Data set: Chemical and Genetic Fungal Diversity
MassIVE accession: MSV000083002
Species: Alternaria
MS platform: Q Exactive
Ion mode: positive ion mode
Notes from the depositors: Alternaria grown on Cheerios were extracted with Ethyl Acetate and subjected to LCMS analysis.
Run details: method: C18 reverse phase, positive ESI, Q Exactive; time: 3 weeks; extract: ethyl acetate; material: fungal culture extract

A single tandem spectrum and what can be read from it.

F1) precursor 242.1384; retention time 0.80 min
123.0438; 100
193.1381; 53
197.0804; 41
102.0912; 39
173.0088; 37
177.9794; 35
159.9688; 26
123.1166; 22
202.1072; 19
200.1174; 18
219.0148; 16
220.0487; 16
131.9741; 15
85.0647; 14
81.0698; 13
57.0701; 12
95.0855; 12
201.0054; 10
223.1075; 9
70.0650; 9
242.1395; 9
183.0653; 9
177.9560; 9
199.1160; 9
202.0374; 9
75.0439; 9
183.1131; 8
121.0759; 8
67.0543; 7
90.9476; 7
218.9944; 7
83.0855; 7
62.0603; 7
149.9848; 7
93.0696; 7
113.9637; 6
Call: The ion is C12H20NO4+. Estimated probability 0.98.
Fragment ions: 57.0701 C4H9+; 67.0543 C5H7+; 75.0439 C3H7O2+; 81.0698 C6H9+; 83.0855 C6H11+; 85.0647 C5H9O+; 93.0696 C7H9+; 95.0855 C7H11+; 123.0438 C7H7O2+; 123.1166 C9H15+; 183.0653 C9H11O4+; 197.0804 C10H13O4+; 202.1072 C9H16NO4+; 242.1395 C12H20NO4+ precursor
